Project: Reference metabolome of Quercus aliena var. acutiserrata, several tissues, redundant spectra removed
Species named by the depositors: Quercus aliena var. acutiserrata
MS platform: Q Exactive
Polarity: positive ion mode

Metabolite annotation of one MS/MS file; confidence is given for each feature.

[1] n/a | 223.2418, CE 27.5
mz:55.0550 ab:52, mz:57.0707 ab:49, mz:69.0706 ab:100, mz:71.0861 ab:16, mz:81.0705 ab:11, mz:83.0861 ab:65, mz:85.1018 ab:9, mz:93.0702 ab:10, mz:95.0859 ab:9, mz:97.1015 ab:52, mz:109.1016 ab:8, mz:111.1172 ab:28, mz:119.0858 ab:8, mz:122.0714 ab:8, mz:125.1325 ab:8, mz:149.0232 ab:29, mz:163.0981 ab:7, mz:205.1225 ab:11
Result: Composition C16H31+; not identified further.
Peak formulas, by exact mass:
- 125.1325 C9H17+ loss of C7H14
- 111.1172 C8H15+
- 109.1016 C8H13+
- 97.1015 C7H13+
- 95.0859 C7H11+
- 85.1018 C6H13+
- 83.0861 C6H11+
- 81.0705 C6H9+
- 71.0861 C5H11+
- 69.0706 C5H9+
- 57.0707 C4H9+
- 55.0550 C4H7+

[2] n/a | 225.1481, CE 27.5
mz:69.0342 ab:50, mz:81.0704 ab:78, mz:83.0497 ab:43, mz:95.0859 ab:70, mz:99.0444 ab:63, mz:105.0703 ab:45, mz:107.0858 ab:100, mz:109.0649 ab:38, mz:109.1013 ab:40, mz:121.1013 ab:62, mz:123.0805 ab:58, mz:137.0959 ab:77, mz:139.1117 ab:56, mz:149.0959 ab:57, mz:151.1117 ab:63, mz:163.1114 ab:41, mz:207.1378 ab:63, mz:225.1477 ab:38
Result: C13H21O3+; most likely C13H20O3 as [M+H]+. No structure assigned.
Peak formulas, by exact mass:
- 225.1477 C13H21O3+ precursor
- 207.1378 C13H19O2+ loss of H2O
- 163.1114 C11H15O+ loss of C2H6O2
- 151.1117 C10H15O+ loss of C3H6O2
- 149.0959 C10H13O+ loss of C3H8O2
- 139.1117 C9H15O+ loss of C4H6O2
- 137.0959 C9H13O+ loss of C4H8O2
- 123.0805 C8H11O+
- 121.1013 C9H13+
- 109.1013 C8H13+
- 109.0649 C7H9O+
- 107.0858 C8H11+
- 105.0703 C8H9+
- 99.0444 C5H7O2+
- 95.0859 C7H11+
- 83.0497 C5H7O+
- 81.0704 C6H9+
- 69.0342 C4H5O+

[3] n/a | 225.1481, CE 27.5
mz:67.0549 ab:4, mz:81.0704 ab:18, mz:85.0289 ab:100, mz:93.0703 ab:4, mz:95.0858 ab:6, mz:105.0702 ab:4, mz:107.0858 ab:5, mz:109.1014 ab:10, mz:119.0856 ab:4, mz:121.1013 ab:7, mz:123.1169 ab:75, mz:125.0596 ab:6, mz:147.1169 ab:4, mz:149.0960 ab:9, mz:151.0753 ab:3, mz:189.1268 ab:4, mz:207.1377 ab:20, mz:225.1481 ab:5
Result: Composition C13H21O3+; not identified further.
Peak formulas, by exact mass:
- 225.1481 C13H21O3+ precursor
- 207.1377 C13H19O2+ loss of H2O
- 189.1268 C13H17O+ loss of 2 H2O
- 149.0960 C10H13O+ loss of C3H8O2
- 125.0596 C7H9O2+
- 123.1169 C9H15+
- 121.1013 C9H13+
- 109.1014 C8H13+
- 107.0858 C8H11+
- 95.0858 C7H11+
- 85.0289 C4H5O2+
- 81.0704 C6H9+

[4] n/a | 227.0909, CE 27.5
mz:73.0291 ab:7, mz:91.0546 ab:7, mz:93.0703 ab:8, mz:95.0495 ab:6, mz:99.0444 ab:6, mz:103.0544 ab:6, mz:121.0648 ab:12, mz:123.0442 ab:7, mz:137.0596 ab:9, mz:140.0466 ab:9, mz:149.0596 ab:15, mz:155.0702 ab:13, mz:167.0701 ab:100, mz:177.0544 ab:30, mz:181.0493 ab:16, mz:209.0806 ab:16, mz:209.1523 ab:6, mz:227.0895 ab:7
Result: C11H15O5+; most likely C11H14O5 as [M+H]+. No structure assigned.
Peak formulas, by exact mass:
- 227.0895 C11H15O5+ precursor
- 209.0806 C11H13O4+ loss of H2O
- 181.0493 C9H9O4+ loss of C2H6O
- 177.0544 C10H9O3+ loss of CH6O2
- 167.0701 C9H11O3+ loss of C2H4O2
- 155.0702 C8H11O3+ loss of C3H4O2
- 149.0596 C9H9O2+ loss of C2H6O3
- 137.0596 C8H9O2+ loss of C3H6O3
- 123.0442 C7H7O2+
- 121.0648 C8H9O+
- 103.0544 C8H7+
- 99.0444 C5H7O2+
- 95.0495 C6H7O+
- 93.0703 C7H9+
- 91.0546 C7H7+
- 73.0291 C3H5O2+

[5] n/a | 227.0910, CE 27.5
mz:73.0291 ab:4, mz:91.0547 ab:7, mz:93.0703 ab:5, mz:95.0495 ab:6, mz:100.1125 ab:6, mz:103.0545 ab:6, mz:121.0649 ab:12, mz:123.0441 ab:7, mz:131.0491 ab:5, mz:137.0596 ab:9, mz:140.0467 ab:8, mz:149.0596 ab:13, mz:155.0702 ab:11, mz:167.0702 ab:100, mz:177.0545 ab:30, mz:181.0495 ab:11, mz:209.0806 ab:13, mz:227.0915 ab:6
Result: C11H15O5+; most likely C11H14O5 as [M+H]+. No structure assigned.
Peak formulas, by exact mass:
- 227.0915 C11H15O5+ precursor
- 209.0806 C11H13O4+ loss of H2O
- 181.0495 C9H9O4+ loss of C2H6O
- 177.0545 C10H9O3+ loss of CH6O2
- 167.0702 C9H11O3+ loss of C2H4O2
- 155.0702 C8H11O3+ loss of C3H4O2
- 149.0596 C9H9O2+ loss of C2H6O3
- 137.0596 C8H9O2+ loss of C3H6O3
- 131.0491 C9H7O+ loss of C2H8O4
- 123.0441 C7H7O2+
- 121.0649 C8H9O+
- 103.0545 C8H7+
- 95.0495 C6H7O+
- 93.0703 C7H9+
- 91.0547 C7H7+
- 73.0291 C3H5O2+

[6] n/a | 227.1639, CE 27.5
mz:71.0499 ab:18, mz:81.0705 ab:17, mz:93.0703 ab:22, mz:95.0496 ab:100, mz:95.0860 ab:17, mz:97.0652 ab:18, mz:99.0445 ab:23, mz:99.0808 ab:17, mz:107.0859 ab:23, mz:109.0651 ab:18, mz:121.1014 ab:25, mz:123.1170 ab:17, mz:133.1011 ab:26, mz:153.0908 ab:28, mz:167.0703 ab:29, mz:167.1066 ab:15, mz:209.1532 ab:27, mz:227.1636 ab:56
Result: C13H23O3+; most likely C13H22O3 as [M+H]+. No structure assigned.
Peak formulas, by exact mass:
- 227.1636 C13H23O3+ precursor
- 209.1532 C13H21O2+ loss of H2O
- 167.1066 C10H15O2+ loss of C3H8O
- 153.0908 C9H13O2+ loss of C4H10O
- 133.1011 C10H13+ loss of C3H10O3
- 123.1170 C9H15+
- 121.1014 C9H13+
- 109.0651 C7H9O+
- 107.0859 C8H11+
- 99.0808 C6H11O+
- 99.0445 C5H7O2+
- 97.0652 C6H9O+
- 95.0860 C7H11+
- 95.0496 C6H7O+
- 93.0703 C7H9+
- 81.0705 C6H9+
- 71.0499 C4H7O+

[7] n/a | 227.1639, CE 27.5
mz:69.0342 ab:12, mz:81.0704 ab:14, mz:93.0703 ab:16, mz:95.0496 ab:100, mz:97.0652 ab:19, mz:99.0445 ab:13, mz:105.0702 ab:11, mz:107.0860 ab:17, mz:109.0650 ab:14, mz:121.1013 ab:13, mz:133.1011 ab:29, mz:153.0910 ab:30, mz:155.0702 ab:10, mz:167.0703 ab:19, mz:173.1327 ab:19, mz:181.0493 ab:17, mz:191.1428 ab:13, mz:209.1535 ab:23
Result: C13H23O3+; most likely C13H22O3 as [M+H]+. No structure assigned.
Peak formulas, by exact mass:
- 209.1535 C13H21O2+ loss of H2O
- 191.1428 C13H19O+ loss of 2 H2O
- 173.1327 C13H17+ loss of 3 H2O
- 155.0702 C8H11O3+ loss of C5H12
- 153.0910 C9H13O2+ loss of C4H10O
- 133.1011 C10H13+ loss of C3H10O3
- 121.1013 C9H13+
- 109.0650 C7H9O+
- 107.0860 C8H11+
- 105.0702 C8H9+
- 99.0445 C5H7O2+
- 97.0652 C6H9O+
- 95.0496 C6H7O+
- 93.0703 C7H9+
- 81.0704 C6H9+
- 69.0342 C4H5O+

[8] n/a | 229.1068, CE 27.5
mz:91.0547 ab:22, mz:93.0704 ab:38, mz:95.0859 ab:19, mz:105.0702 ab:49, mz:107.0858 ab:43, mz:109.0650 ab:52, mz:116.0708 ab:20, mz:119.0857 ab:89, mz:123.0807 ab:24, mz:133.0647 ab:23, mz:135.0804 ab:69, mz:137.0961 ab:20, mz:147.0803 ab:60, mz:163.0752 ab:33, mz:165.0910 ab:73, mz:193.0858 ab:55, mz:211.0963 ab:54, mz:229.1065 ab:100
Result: Formula only (level 4): C11H16O5, [M+H]+.
Peak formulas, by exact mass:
- 229.1065 C11H17O5+ precursor
- 211.0963 C11H15O4+ loss of H2O
- 193.0858 C11H13O3+ loss of 2 H2O
- 165.0910 C10H13O2+ loss of CH2O2 + H2O
- 163.0752 C10H11O2+ loss of CH6O3
- 147.0803 C10H11O+ loss of CH6O4
- 137.0961 C9H13O+ loss of C2H4O4
- 135.0804 C9H11O+ loss of C2H6O4
- 133.0647 C9H9O+ loss of C2H8O4
- 123.0807 C8H11O+
- 119.0857 C9H11+
- 109.0650 C7H9O+
- 107.0858 C8H11+
- 105.0702 C8H9+
- 95.0859 C7H11+
- 93.0704 C7H9+
- 91.0547 C7H7+

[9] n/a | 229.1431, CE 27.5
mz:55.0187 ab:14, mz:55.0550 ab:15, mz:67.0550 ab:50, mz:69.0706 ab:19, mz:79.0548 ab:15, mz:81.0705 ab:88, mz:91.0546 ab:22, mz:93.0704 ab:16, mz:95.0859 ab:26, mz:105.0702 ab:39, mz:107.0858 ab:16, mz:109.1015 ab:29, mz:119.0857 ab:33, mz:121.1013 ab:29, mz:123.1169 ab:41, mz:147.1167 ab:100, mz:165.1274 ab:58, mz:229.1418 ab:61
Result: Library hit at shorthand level: FA 12:2;O2 | C12H20O4 | [M+H]+.
Peak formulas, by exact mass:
- 229.1418 C12H21O4+ precursor
- 165.1274 C11H17O+ loss of CH2O2 + H2O
- 147.1167 C11H15+ loss of CH6O4
- 123.1169 C9H15+
- 121.1013 C9H13+
- 119.0857 C9H11+
- 109.1015 C8H13+
- 107.0858 C8H11+
- 105.0702 C8H9+
- 95.0859 C7H11+
- 93.0704 C7H9+
- 91.0546 C7H7+
- 81.0705 C6H9+
- 79.0548 C6H7+
- 69.0706 C5H9+
- 67.0550 C5H7+
- 55.0550 C4H7+
- 55.0187 C3H3O+

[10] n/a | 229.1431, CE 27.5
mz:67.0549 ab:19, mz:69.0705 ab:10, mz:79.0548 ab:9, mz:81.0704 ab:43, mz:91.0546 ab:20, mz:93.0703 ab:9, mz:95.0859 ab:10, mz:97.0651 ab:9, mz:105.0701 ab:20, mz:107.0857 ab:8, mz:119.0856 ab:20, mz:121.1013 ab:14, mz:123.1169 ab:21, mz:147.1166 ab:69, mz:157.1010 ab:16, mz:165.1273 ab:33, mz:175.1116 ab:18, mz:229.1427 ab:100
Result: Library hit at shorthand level: FA 12:2;O2 | C12H20O4 | [M+H]+.
Peak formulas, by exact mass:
- 229.1427 C12H21O4+ precursor
- 175.1116 C12H15O+ loss of 3 H2O
- 165.1273 C11H17O+ loss of CH2O2 + H2O
- 157.1010 C12H13+ loss of H8O4
- 147.1166 C11H15+ loss of CH6O4
- 123.1169 C9H15+
- 121.1013 C9H13+
- 119.0856 C9H11+
- 107.0857 C8H11+
- 105.0701 C8H9+
- 97.0651 C6H9O+
- 95.0859 C7H11+
- 93.0703 C7H9+
- 91.0546 C7H7+
- 81.0704 C6H9+
- 79.0548 C6H7+
- 69.0705 C5H9+
- 67.0549 C5H7+

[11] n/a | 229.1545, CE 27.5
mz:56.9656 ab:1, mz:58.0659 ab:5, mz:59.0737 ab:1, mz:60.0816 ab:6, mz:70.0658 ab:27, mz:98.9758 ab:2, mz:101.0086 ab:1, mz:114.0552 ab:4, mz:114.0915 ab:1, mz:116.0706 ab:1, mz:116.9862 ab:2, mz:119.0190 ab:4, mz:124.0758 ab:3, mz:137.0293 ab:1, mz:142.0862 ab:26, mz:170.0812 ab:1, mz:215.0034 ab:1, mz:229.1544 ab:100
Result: Composition C11H21N2O3+; not identified further. Likely class: Carboxylic acids and derivatives.
Peak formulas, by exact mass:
- 229.1544 C11H21N2O3+ precursor
- 170.0812 C8H12NO3+ loss of C3H9N
- 142.0862 C7H12NO2+ loss of C4H9NO
- 124.0758 C7H10NO+
- 114.0915 C6H12NO+
- 114.0552 C5H8NO2+
- 70.0658 C4H8N+
- 60.0816 C3H10N+
- 58.0659 C3H8N+
Structure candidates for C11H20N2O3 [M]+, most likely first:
- Tmap, CC(C(=O)N1CCCC1C(=O)[O-])[N+](C)(C)C (30%)
- none of these (70%)

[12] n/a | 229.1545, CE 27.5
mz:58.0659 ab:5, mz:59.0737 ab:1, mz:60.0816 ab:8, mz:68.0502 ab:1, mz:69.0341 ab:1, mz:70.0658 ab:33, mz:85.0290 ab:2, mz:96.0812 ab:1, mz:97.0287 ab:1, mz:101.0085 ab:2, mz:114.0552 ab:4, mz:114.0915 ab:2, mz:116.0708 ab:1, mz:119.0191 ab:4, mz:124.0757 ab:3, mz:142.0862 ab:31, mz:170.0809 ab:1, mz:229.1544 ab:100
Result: Composition C11H21N2O3+; not identified further. Likely class: Carboxylic acids and derivatives.
Peak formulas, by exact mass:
- 229.1544 C11H21N2O3+ precursor
- 170.0809 C8H12NO3+ loss of C3H9N
- 142.0862 C7H12NO2+ loss of C4H9NO
- 124.0757 C7H10NO+
- 114.0915 C6H12NO+
- 114.0552 C5H8NO2+
- 85.0290 C4H5O2+
- 70.0658 C4H8N+
- 60.0816 C3H10N+
- 58.0659 C3H8N+
Structure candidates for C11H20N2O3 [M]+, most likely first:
- Tmap, CC(C(=O)N1CCCC1C(=O)[O-])[N+](C)(C)C (30%)
- none of these (70%)
